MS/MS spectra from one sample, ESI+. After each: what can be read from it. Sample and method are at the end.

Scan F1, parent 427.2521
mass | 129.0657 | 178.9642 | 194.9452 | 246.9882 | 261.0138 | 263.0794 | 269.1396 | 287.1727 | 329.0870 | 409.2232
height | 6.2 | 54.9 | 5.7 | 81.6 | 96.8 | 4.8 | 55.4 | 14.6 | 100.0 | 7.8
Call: Not annotated. It comes off at 34.9 min.

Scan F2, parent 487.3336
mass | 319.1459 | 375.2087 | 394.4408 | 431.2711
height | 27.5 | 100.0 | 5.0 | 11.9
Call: C30H48O3P+; most likely C30H47O3P as [M+H]+. No structure assigned. Likely class: Benzene and substituted derivatives. Estimated probability 0.98. It comes off at 37.1 min.
Annotated peaks: m/z 319.1459 C18H24O3P+; m/z 375.2087 C22H32O3P+; m/z 431.2711 C26H40O3P+
Possible structures for C30H47O3P [M+H]+ (probability): 0.08 CCP(=O)(Oc1ccc(C(C)(C)C)cc1C(C)(C)C)Oc1ccc(C(C)(C)C)cc1C(C)(C)C (in silico); 0.06 bis(2,4-ditert-butyl-6-methylphenyl) hydrogen phosphite, Cc1cc(C(C)(C)C)cc(C(C)(C)C)c1OP(O)Oc1c(C)cc(C(C)(C)C)cc1C(C)(C)C; 0.04 bis(2,4-ditert-butylphenyl) ethyl phosphite, CCOP(Oc1ccc(C(C)(C)C)cc1C(C)(C)C)Oc1ccc(C(C)(C)C)cc1C(C)(C)C; 0.04 bis(2,6-ditert-butyl-4-methylphenyl) hydrogen phosphite, Cc1cc(C(C)(C)C)c(OP(O)Oc2c(C(C)(C)C)cc(C)cc2C(C)(C)C)c(C(C)(C)C)c1; 0.78 not listed

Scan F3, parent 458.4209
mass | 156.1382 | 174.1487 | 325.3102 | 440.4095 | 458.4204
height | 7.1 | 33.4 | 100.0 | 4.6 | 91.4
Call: C27H56NO4+; most likely C27H55NO4 as [M+H]+. No structure assigned. Likely class: Fatty Acyls. Estimated probability 0.94. It comes off at 37.5 min.
Annotated peaks: m/z 156.1382 C9H18NO+; m/z 174.1487 C9H20NO2+; m/z 325.3102 C21H41O2+; m/z 440.4095 C27H54NO3+; m/z 458.4204 C27H56NO4+ precursor
Possible structures for C27H55NO4 [M+H]+ (probability): 0.10 CCCCCCCCCCCCCCCCCC(=O)OC(C)CN(CC(C)O)CC(C)O (in silico); 0.90 not listed

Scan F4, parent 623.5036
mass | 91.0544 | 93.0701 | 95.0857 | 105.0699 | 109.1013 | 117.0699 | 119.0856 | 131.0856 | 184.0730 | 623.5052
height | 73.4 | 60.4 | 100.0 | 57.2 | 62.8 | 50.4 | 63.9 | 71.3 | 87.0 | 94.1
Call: Precursor ion composition C41H67O4+; no structure assigned. It comes off at 38.1 min.
Annotated peaks: m/z 91.0544 C7H7+; m/z 93.0701 C7H9+; m/z 95.0857 C7H11+; m/z 105.0699 C8H9+; m/z 109.1013 C8H13+; m/z 117.0699 C9H9+; m/z 119.0856 C9H11+; m/z 131.0856 C10H11+; m/z 184.0730 C9H12O4+•; m/z 623.5052 C41H67O4+ precursor

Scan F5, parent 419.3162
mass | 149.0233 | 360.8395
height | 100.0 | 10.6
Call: C26H43O4+; most likely C26H42O4 as [M+H]+. No structure assigned. Likely class: Benzene and substituted derivatives. Estimated probability 0.95. It comes off at 38.5 min.
Annotated peaks: m/z 149.0233 C8H5O3+
Possible structures for C26H42O4 [M+H]+ (probability): 0.30 Diisononyl phthalate, CC(C)CCCCCCOC(=O)c1ccccc1C(=O)OCCCCCCC(C)C; 0.06 Octyl decyl phthalate, CCCCCCCCCCOC(=O)c1ccccc1C(=O)OCCCCCCCC; 0.04 1-O-dodecyl 2-O-(4-methylpentyl) benzene-1,2-dicarboxylate, CCCCCCCCCCCCOC(=O)c1ccccc1C(=O)OCCCC(C)C; 0.04 Dinonyl phthalate, CCCCCCCCCOC(=O)c1ccccc1C(=O)OCCCCCCCCC; 0.56 not listed

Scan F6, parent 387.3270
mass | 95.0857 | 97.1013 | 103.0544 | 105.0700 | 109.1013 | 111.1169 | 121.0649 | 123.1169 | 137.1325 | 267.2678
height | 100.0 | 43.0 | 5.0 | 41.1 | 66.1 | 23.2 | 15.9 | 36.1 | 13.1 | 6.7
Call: The ion is C26H43O2+. Estimated probability 0.99. It comes off at 39.9 min.
Annotated peaks: m/z 95.0857 C7H11+; m/z 97.1013 C7H13+; m/z 103.0544 C8H7+; m/z 105.0700 C8H9+; m/z 109.1013 C8H13+; m/z 111.1169 C8H15+; m/z 121.0649 C8H9O+; m/z 123.1169 C9H15+; m/z 137.1325 C10H17+; m/z 267.2678 C18H35O+
Possible structures for C26H42O2 [M+H]+ (probability): 0.39 2-phenylethenyl octadecanoate, CCCCCCCCCCCCCCCCCC(=O)OC=Cc1ccccc1; 0.13 1-Phenyl-1,3-eicosanedione, CCCCCCCCCCCCCCCCCC(=O)CC(=O)c1ccccc1; 0.07 (4-ethenylphenyl) octadecanoate, C=Cc1ccc(OC(=O)CCCCCCCCCCCCCCCCC)cc1; 0.41 not listed

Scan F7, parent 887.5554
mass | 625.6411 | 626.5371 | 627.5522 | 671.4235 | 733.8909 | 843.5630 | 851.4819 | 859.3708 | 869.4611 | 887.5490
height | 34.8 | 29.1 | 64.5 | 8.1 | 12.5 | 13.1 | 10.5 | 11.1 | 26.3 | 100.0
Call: Unassigned. It comes off at 40.7 min.

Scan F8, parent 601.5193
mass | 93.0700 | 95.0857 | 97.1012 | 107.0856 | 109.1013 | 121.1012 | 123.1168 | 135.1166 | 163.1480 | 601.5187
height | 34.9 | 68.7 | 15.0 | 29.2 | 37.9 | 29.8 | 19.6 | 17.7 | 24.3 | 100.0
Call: C39H69O4+; most likely C39H70O5 as [M+H-H2O]+. No structure assigned. Likely class: Glycerolipids. Estimated probability 0.96. It comes off at 42.6 min.
Annotated peaks: m/z 93.0700 C7H9+; m/z 95.0857 C7H11+; m/z 97.1012 C7H13+; m/z 107.0856 C8H11+; m/z 109.1013 C8H13+; m/z 121.1012 C9H13+; m/z 123.1168 C9H15+; m/z 135.1166 C10H15+; m/z 163.1480 C12H19+; m/z 601.5187 C39H69O4+ precursor

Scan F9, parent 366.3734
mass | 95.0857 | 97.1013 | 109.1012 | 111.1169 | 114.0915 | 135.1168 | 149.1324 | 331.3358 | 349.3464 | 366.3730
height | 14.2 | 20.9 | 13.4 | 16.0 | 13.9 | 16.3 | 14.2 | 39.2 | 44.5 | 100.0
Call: C24H48NO+; most likely C24H47NO as [M+H]+. No structure assigned. Likely class: Fatty Acyls. Estimated probability 0.98. It comes off at 43.3 min.
Annotated peaks: m/z 95.0857 C7H11+; m/z 97.1013 C7H13+; m/z 109.1012 C8H13+; m/z 111.1169 C8H15+; m/z 114.0915 C6H12NO+; m/z 135.1168 C10H15+; m/z 149.1324 C11H17+; m/z 331.3358 C24H43+; m/z 349.3464 C24H45O+; m/z 366.3730 C24H48NO+ precursor

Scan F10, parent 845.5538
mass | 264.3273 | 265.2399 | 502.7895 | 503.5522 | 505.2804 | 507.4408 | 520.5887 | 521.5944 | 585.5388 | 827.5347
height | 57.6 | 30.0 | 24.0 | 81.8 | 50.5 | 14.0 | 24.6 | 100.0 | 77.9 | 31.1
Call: Not annotated. It comes off at 43.5 min.

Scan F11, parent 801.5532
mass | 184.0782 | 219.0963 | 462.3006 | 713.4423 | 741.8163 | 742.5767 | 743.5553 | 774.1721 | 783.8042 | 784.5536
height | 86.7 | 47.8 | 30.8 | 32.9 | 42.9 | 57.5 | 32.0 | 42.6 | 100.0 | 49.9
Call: Not annotated. It comes off at 44.0 min.

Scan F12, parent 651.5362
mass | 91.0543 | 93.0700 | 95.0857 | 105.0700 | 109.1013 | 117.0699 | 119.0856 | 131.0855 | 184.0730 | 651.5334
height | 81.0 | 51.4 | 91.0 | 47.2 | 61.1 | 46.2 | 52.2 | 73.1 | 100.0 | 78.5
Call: The ion is best explained as C43H71O4+. It comes off at 45.6 min.
Annotated peaks: m/z 91.0543 C7H7+; m/z 93.0700 C7H9+; m/z 95.0857 C7H11+; m/z 105.0700 C8H9+; m/z 109.1013 C8H13+; m/z 117.0699 C9H9+; m/z 119.0856 C9H11+; m/z 131.0855 C10H11+; m/z 184.0730 C9H12O4+•; m/z 651.5334 C43H71O4+ precursor

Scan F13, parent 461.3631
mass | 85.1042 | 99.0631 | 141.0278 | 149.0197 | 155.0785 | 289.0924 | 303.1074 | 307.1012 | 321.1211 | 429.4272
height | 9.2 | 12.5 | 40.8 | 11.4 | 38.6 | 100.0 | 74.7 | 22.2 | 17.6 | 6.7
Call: Not annotated. It comes off at 47.5 min.

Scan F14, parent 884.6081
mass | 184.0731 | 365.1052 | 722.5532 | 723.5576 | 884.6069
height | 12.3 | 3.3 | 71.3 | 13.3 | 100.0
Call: C46H87NNaO13+; most likely C46H87NO13 as [M+Na]+. No structure assigned. Likely class: Sphingolipids. Estimated probability 0.94. It comes off at 47.5 min.
Annotated peaks: m/z 365.1052 C12H22NaO11+; m/z 722.5532 C40H77NNaO8+; m/z 884.6069 C46H87NNaO13+ precursor
Possible structures for C46H87NO13 [M+Na]+ (probability): 0.12 CCCCCCCCCCCCCC=CC(O)C(COC1OC(COC2OC(CO)C(O)C(O)C2O)C(O)C(O)C1O)NC(=O)CCCCCCCCCCCCCCC; 0.88 not listed

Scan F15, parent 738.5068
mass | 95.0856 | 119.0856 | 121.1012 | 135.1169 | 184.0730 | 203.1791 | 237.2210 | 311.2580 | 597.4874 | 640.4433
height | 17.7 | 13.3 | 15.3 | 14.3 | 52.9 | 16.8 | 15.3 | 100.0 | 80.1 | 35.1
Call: The ion is C41H73NO8P+. Likely class: Glycerophospholipids. Estimated probability 1.00. It comes off at 47.6 min.
Annotated peaks: m/z 95.0856 C7H11+; m/z 119.0856 C9H11+; m/z 121.1012 C9H13+; m/z 135.1169 C10H15+; m/z 184.0730 C5H15NO4P+; m/z 203.1791 C15H23+; m/z 237.2210 C16H29O+; m/z 311.2580 C19H35O3+; m/z 597.4874 C39H65O4+

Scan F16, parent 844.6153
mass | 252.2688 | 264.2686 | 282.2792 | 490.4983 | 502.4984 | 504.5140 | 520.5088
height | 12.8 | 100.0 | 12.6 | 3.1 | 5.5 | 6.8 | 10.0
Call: C46H86NO12+; most likely C46H87NO13 as [M+H-H2O]+. No structure assigned. Likely class: Sphingolipids. Estimated probability 0.98. It comes off at 48.0 min.
Annotated peaks: m/z 252.2688 C17H34N+; m/z 264.2686 C18H34N+; m/z 282.2792 C18H36NO+; m/z 502.4984 C34H64NO+; m/z 504.5140 C34H66NO+; m/z 520.5088 C34H66NO2+

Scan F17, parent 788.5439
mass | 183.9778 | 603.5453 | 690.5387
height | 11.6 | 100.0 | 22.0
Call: The ion is C42H79NO10P+. Likely class: Glycerophospholipids. Estimated probability 0.96. It comes off at 48.8 min.
Annotated peaks: m/z 603.5453 C36H76O4P+

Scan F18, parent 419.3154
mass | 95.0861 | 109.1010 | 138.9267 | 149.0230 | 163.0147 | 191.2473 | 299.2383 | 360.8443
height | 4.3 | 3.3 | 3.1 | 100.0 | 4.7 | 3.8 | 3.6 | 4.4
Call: C26H43O4+; most likely C26H42O4 as [M+H]+. No structure assigned. Estimated probability 0.95. It comes off at 49.5 min.
Annotated peaks: m/z 95.0861 C7H11+; m/z 149.0230 C8H5O3+
Possible structures for C26H42O4 [M+H]+ (probability): 0.30 Diisononyl phthalate, CC(C)CCCCCCOC(=O)c1ccccc1C(=O)OCCCCCCC(C)C; 0.03 Octyl decyl phthalate, CCCCCCCCCCOC(=O)c1ccccc1C(=O)OCCCCCCCC; 0.03 Dinonyl phthalate, CCCCCCCCCOC(=O)c1ccccc1C(=O)OCCCCCCCCC; 0.64 not listed

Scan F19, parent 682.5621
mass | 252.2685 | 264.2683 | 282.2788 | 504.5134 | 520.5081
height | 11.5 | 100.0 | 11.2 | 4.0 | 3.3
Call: C40H76NO7+; most likely C40H77NO8 as [M+H-H2O]+. No structure assigned. Likely class: Sphingolipids. Estimated probability 0.99. It comes off at 49.9 min.
Annotated peaks: m/z 252.2685 C17H34N+; m/z 264.2683 C18H34N+; m/z 282.2788 C18H36NO+

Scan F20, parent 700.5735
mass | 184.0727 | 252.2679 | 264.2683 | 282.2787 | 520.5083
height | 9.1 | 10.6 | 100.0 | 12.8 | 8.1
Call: Fragments are those of a hexosylceramide. Mass fits HexCer 18:1;O2/16:0, C40H77NO8, as [M+H]+. It comes off at 50.0 min.
Annotated peaks: m/z 252.2679 C17H34N+; m/z 264.2683 C18H34N+; m/z 282.2787 C18H36NO+; m/z 520.5083 C34H66NO2+

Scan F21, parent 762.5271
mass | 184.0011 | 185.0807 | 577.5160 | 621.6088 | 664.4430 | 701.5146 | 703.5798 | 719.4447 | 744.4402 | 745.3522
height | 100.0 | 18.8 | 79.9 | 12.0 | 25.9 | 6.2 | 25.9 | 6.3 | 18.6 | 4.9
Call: [M+H]+ of PS 34:1, C40H76NO10P (rule-based lipid annotation). Only the total of carbons and double bonds is known. It comes off at 50.6 min.
Annotated peaks: m/z 184.0011 C3H7NO6P+; m/z 185.0807 C9H13O4+; m/z 701.5146 C39H74O8P+

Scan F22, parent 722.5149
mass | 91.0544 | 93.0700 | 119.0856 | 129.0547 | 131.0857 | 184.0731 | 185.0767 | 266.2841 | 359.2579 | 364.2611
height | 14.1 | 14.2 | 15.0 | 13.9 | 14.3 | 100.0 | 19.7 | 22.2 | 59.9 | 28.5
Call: The ion is C41H73NO7P+. Likely class: Glycerophospholipids. Estimated probability 1.00. It comes off at 51.2 min.
Annotated peaks: m/z 91.0544 C7H7+; m/z 93.0700 C7H9+; m/z 119.0856 C9H11+; m/z 129.0547 C6H9O3+; m/z 131.0857 C10H11+; m/z 184.0731 C5H15NO4P+; m/z 266.2841 C18H36N+; m/z 359.2579 C23H35O3+; m/z 364.2611 C18H39NO4P+

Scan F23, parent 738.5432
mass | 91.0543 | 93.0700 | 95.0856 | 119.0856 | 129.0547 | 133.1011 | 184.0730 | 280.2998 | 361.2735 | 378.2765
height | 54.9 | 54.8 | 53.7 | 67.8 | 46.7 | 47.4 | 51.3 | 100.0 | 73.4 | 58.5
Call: ether phosphatidylcholine; PC O-34:5; C42H76NO7P; [M+H]+. It comes off at 54.9 min.
Annotated peaks: m/z 91.0543 C7H7+; m/z 93.0700 C7H9+; m/z 95.0856 C7H11+; m/z 119.0856 C9H11+; m/z 129.0547 C6H9O3+; m/z 133.1011 C10H13+; m/z 184.0730 C5H15NO4P+; m/z 280.2998 C19H38N+; m/z 361.2735 C23H37O3+; m/z 378.2765 C19H41NO4P+

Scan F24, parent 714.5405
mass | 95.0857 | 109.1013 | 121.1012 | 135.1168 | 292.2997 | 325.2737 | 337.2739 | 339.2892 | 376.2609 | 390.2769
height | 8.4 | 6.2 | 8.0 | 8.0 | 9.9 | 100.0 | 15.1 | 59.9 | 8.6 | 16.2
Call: The ion is C40H77NO7P+. Likely class: Glycerophospholipids. Estimated probability 1.00. It comes off at 55.5 min.
Annotated peaks: m/z 95.0857 C7H11+; m/z 109.1013 C8H13+; m/z 121.1012 C9H13+; m/z 135.1168 C10H15+; m/z 292.2997 C20H38N+; m/z 325.2737 C20H37O3+; m/z 337.2739 C21H37O3+; m/z 339.2892 C21H39O3+; m/z 376.2609 C19H39NO4P+; m/z 390.2769 C20H41NO4P+

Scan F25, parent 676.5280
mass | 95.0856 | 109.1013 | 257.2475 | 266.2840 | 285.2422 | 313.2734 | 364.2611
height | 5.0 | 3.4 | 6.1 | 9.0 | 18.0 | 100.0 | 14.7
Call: C37H75NO7P+; most likely C37H74NO7P as [M+H]+. No structure assigned. Likely class: Glycerophospholipids. Estimated probability 0.99. It comes off at 56.4 min.
Annotated peaks: m/z 95.0856 C7H11+; m/z 257.2475 C16H33O2+; m/z 266.2840 C18H36N+; m/z 285.2422 C17H33O3+; m/z 313.2734 C19H37O3+; m/z 364.2611 C18H39NO4P+

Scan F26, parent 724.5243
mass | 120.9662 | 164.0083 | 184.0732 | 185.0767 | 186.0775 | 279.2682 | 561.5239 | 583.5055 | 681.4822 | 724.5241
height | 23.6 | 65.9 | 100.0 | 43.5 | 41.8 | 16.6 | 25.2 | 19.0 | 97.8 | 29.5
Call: The ion is C39H76NNaO7P+. Likely class: Glycerophospholipids. Estimated probability 0.96. It comes off at 56.5 min.
Annotated peaks: m/z 164.0083 C2H8NNaO4P+; m/z 279.2682 C19H35O+; m/z 583.5055 C37H68NaO3+; m/z 681.4822 C37H71NaO7P+; m/z 724.5241 C39H76NNaO7P+ precursor

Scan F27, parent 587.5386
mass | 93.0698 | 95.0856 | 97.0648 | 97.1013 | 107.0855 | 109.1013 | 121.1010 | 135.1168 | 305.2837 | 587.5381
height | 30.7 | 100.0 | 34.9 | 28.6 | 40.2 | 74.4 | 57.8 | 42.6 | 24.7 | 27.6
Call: Best ion formula, uncertain: C39H71O3+. Estimated probability 0.71. It comes off at 56.8 min.
Annotated peaks: m/z 93.0698 C7H9+; m/z 95.0856 C7H11+; m/z 97.0648 C6H9O+; m/z 97.1013 C7H13+; m/z 107.0855 C8H11+; m/z 109.1013 C8H13+; m/z 121.1010 C9H13+; m/z 135.1168 C10H15+; m/z 305.2837 C21H37O+; m/z 587.5381 C39H71O3+ precursor

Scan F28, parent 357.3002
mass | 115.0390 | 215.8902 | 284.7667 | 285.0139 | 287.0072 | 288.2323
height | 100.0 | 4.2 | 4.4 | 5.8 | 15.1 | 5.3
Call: C21H41O4+; most likely C21H40O4 as [M+H]+. No structure assigned. Likely class: Fatty Acyls. Estimated probability 0.96. It comes off at 57.1 min.
Annotated peaks: m/z 115.0390 C5H7O3+

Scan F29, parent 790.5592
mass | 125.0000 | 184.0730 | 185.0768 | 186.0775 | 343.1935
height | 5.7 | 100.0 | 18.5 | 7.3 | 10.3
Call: C42H81NO10P+; most likely C42H80NO10P as [M+H]+. No structure assigned. Estimated probability 0.91. It comes off at 57.2 min.
Annotated peaks: m/z 125.0000 C2H6O4P+; m/z 184.0730 C5H15NO4P+; m/z 343.1935 C24H25NO+•

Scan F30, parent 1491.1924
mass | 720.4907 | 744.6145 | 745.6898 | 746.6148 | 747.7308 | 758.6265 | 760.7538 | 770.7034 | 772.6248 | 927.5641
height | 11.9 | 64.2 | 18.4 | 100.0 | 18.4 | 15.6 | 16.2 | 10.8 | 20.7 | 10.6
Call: No annotation. It comes off at 57.2 min.

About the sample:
Source: Homo sapiens
Instrument: LTQ Orbitrap Velos
Sample: treatment: mock infection; time: 0 h; extract: MPLEx chloroform/methanol, organic phase (lipids); method: lipidomics LC-MS/MS, positive mode, C18 column, LTQ Orbitrap Velos; material: cultured lung cells, lipid extract; strain: Calu-3
Data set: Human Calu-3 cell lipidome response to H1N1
Tags: omics, lipidomics, H7N9
